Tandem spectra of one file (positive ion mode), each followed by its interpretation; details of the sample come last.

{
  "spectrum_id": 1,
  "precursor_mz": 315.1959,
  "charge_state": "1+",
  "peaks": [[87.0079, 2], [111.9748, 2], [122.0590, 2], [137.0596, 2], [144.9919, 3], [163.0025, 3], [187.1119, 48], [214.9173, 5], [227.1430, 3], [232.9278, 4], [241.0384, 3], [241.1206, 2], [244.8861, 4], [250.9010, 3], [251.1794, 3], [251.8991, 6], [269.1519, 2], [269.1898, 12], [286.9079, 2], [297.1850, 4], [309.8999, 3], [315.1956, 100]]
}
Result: Ion C20H27O3+, likely [M+H]+ of C20H26O3; structure open. Collision energy 20.
Structure candidates for C20H26O3 [M+H]+, most likely first: CC(C)c1ccc2c(c1)C(=O)CC1C(C)(C(=O)O)CCCC21C (0.34) | CC(C)c1ccc2c(c1)C(=O)CC1C(C)(OC=O)CCCC21C (0.04) | other (0.62)
Fragment ions: 187.1119 C13H15O+ | 227.1430 C16H19O+ loss of C4H8O2 | 251.1794 C19H23+ loss of CH2O2 + H2O | 269.1898 C19H25O+ loss of CH2O2 | 297.1850 C20H25O2+ loss of H2O | 315.1956 precursor

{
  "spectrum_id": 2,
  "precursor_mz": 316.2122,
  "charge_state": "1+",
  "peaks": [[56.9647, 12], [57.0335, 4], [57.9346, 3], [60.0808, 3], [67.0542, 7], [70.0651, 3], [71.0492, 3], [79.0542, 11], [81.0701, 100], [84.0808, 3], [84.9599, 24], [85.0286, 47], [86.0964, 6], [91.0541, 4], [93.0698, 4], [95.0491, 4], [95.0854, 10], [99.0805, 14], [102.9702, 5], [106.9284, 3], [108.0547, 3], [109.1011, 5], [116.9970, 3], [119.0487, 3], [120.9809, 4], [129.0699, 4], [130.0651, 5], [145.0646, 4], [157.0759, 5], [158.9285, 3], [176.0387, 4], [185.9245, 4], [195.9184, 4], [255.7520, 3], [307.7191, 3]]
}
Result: Fragments are those of a acylcarnitine. Mass fits CAR 9:1;O, C16H29NO5, as [M+H]+. Collision energy 60.
Fragment ions: 57.0335 C3H5O+ | 67.0542 C5H7+ | 79.0542 C6H7+ | 81.0701 C6H9+ | 85.0286 C4H5O2+ | 86.0964 C5H12N+ | 93.0698 C7H9+ | 95.0854 C7H11+ | 99.0805 C6H11O+ | 109.1011 C8H13+ | 129.0699 C10H9+ | 130.0651 C9H8N+ | 145.0646 C10H9O+

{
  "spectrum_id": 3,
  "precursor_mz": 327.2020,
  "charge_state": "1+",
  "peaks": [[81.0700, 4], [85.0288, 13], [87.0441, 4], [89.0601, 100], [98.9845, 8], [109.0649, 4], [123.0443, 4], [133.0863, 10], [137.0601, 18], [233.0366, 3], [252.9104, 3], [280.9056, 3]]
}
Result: Best structure, with high confidence: heptaethylene glycol, OCCOCCOCCOCCOCCOCCOCCO (C14H30O8, [M+H]+). Collision energy 40.
Structure candidates for C14H30O8 [M+H]+, most likely first: heptaethylene glycol, OCCOCCOCCOCCOCCOCCOCCO (0.95) | other (0.05)
Fragment ions: 85.0288 C4H5O2+ | 87.0441 C4H7O2+ | 89.0601 C4H9O2+ (*CCOCCO) | 123.0443 C7H7O2+ | 133.0863 C6H13O3+ (*CCOCCOCCO) | 137.0601 C8H9O2+

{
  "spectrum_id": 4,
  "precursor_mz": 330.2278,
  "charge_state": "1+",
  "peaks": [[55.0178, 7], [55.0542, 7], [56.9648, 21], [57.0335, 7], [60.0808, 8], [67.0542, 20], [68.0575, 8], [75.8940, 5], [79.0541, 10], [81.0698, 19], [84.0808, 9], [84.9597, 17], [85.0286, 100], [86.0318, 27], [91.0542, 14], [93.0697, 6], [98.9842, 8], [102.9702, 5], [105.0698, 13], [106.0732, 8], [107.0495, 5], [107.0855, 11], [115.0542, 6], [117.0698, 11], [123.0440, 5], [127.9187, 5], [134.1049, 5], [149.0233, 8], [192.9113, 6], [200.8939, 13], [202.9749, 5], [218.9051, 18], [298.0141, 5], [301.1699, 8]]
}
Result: acylcarnitine; CAR 10:1;O; C17H31NO5; [M+H]+. The places of the oxygens and of any double bond are not determined. Collision energy 60.
Fragment ions: 55.0178 C3H3O+ | 55.0542 C4H7+ | 57.0335 C3H5O+ | 60.0808 C3H10N+ | 67.0542 C5H7+ | 79.0541 C6H7+ | 81.0698 C6H9+ | 84.0808 C5H10N+ | 85.0286 C4H5O2+ | 91.0542 C7H7+ | 93.0697 C7H9+ | 105.0698 C8H9+ | 107.0495 C7H7O+ | 107.0855 C8H11+ | 115.0542 C9H7+ | 117.0698 C9H9+ | 123.0440 C7H7O2+ | 149.0233 C8H5O3+

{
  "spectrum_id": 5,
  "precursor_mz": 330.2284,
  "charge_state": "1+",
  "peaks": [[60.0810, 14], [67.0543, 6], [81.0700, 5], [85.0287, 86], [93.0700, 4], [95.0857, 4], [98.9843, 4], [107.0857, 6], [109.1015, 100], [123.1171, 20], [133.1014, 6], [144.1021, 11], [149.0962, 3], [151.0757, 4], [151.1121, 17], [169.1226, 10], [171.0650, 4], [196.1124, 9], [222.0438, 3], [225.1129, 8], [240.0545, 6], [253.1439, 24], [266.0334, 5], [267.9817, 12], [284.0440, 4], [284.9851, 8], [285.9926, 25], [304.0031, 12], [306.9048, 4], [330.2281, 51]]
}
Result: Lipid: CAR 10:1;O (C17H31NO5, [M+H]+). Collision energy 30.
Fragment ions: 60.0810 C3H10N+ | 67.0543 C5H7+ | 81.0700 C6H9+ | 85.0287 C4H5O2+ | 107.0857 C8H11+ | 109.1015 C8H13+ | 123.1171 C9H15+ | 133.1014 C10H13+ | 144.1021 C7H14NO2+ | 151.1121 C10H15O+ | 169.1226 C10H17O2+ | 253.1439 C14H21O4+ loss of C3H11NO | 330.2281 precursor

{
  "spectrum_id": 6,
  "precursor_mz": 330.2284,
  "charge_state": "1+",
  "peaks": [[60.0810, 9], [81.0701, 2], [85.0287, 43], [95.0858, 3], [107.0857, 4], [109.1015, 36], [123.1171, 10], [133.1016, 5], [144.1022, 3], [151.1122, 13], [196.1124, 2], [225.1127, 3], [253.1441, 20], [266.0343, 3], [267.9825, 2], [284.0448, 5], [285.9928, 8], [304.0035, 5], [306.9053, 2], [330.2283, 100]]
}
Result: CAR 10:1;O, C17H31NO5, [M+H]+; acylcarnitine by its class-specific fragments. The places of the oxygens and of any double bond are not determined. Collision energy 25.
Fragment ions: 60.0810 C3H10N+ | 85.0287 C4H5O2+ | 95.0858 C7H11+ | 107.0857 C8H11+ | 109.1015 C8H13+ | 123.1171 C9H15+ | 133.1016 C10H13+ | 144.1022 C7H14NO2+ | 151.1122 C10H15O+ | 253.1441 C14H21O4+ loss of C3H11NO | 330.2283 precursor

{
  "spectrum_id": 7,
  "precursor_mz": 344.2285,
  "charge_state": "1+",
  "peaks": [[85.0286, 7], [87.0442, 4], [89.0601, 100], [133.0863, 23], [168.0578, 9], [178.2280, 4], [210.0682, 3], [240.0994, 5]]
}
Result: Best structure, with high confidence: heptaethylene glycol, OCCOCCOCCOCCOCCOCCOCCO (C14H30O8, [M+NH4]+). Collision energy 40.
Structure candidates for C14H30O8 [M+NH4]+, most likely first: heptaethylene glycol, OCCOCCOCCOCCOCCOCCOCCO (0.93) | other (0.07)
Fragment ions: 85.0286 C4H5O2+ | 87.0442 C4H7O2+ | 89.0601 C4H9O2+ (*CCOCCO) | 133.0863 C6H13O3+ (*CCOCCOCCO)

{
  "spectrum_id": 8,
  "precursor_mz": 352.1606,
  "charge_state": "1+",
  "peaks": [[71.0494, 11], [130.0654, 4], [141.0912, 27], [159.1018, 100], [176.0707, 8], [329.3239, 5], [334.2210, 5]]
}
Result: Ion C14H26NO9+, likely [M+NH4]+ of C14H22O9; structure open. Collision energy 20.
Fragment ions: 71.0494 C4H7O+ | 141.0912 C8H13O2+ | 159.1018 C8H15O3+ | 176.0707 C10H10NO2+

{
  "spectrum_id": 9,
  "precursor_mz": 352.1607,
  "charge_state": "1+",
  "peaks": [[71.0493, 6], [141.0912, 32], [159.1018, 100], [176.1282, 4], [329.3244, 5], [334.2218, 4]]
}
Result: Composition C14H26NO9+; not identified further. Collision energy 15.
Fragment ions: 71.0493 C4H7O+ | 141.0912 C8H13O2+ | 159.1018 C8H15O3+

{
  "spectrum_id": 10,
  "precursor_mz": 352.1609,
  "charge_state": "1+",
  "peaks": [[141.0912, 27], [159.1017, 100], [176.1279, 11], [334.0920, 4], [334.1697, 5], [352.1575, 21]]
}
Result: Ion C14H26NO9+, likely [M+NH4]+ of C14H22O9; structure open. Collision energy 10.
Fragment ions: 141.0912 C8H13O2+ | 159.1017 C8H15O3+ | 176.1279 C8H18NO3+ | 352.1575 precursor

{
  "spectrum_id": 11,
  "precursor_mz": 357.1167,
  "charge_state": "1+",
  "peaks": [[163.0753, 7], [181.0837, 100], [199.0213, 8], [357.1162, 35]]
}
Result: Ion C14H22NaO9+, likely [M+Na]+ of C14H22O9; structure open. Collision energy 20.
Fragment ions: 163.0753 C10H11O2+ | 181.0837 C8H14NaO3+ | 199.0213 C6H8NaO6+ | 357.1162 precursor

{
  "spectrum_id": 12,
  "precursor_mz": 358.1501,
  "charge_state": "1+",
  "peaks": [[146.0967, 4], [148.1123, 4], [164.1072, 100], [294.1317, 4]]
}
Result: Composition C16H24NO8+; not identified further. Collision energy 20.
Fragment ions: 148.1123 C10H14N+ | 164.1072 C10H14NO+

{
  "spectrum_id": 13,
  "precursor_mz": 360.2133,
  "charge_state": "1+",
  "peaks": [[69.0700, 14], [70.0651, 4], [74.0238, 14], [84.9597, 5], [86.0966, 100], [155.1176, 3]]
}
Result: Ion C16H30N3O6+, likely [M+H]+ of C16H29N3O6; structure open. Collision energy 60.
Fragment ions: 69.0700 C5H9+ | 74.0238 C2H4NO2+ | 86.0966 C5H12N+

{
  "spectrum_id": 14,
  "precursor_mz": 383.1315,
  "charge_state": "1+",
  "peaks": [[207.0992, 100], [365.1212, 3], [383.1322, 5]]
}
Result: Composition C16H24NaO9+; not identified further. Collision energy 30.
Structure candidates for C16H24O9 [M+Na]+, most likely first: CC(=CC1C(C(=O)OC2OC(C(=O)O)C(O)C(O)C2O)C1(C)C)CO (0.10) | other (0.90)
Fragment ions: 207.0992 C10H16NaO3+ | 383.1322 precursor

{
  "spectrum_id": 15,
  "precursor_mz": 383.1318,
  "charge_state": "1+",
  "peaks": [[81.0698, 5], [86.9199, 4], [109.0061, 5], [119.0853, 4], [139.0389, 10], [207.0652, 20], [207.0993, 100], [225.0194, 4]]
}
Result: Ion C16H24NaO9+, likely [M+Na]+ of C16H24O9; structure open. Collision energy 40.
Fragment ions: 81.0698 C6H9+ | 119.0853 C9H11+ | 139.0389 C7H7O3+ | 207.0652 C11H11O4+ | 207.0993 C10H16NaO3+

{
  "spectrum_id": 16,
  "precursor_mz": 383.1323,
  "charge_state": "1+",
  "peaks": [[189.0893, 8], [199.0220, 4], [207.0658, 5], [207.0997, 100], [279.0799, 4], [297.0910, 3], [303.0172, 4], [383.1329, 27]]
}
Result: Ion C16H24NaO9+, likely [M+Na]+ of C16H24O9; structure open. Collision energy 25.
Fragment ions: 189.0893 C10H14NaO2+ | 199.0220 C6H8NaO6+ | 207.0658 C11H11O4+ | 207.0997 C10H16NaO3+ | 383.1329 precursor

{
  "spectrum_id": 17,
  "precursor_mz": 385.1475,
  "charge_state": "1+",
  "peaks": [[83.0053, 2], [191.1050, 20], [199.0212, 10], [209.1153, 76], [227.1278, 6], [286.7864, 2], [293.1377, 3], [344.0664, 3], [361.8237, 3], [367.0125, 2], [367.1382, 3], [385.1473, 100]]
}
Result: Ion C16H26NaO9+, likely [M+Na]+ of C16H26O9; structure open. Collision energy 15.
Fragment ions: 191.1050 C10H16NaO2+ | 199.0212 C6H8NaO6+ | 209.1153 C10H18NaO3+ | 227.1278 C12H19O4+ | 385.1473 precursor

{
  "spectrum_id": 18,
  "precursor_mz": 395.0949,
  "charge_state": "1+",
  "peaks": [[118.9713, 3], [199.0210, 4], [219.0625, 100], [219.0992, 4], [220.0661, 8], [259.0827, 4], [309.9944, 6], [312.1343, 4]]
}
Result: Ion C16H20NaO10+, likely [M+Na]+ of C16H20O10; structure open. Collision energy 30.
Structure candidates for C16H20O10 [M+Na]+, most likely first: O=C(OCC(O)COC1OC(C(=O)O)C(O)C(O)C1O)c1ccccc1 (0.15) | other (0.85)
Fragment ions: 199.0210 C6H8NaO6+ | 219.0625 C10H12NaO4+ | 219.0992 C11H16NaO3+

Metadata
Organism listed for the study: Homo sapiens
Study: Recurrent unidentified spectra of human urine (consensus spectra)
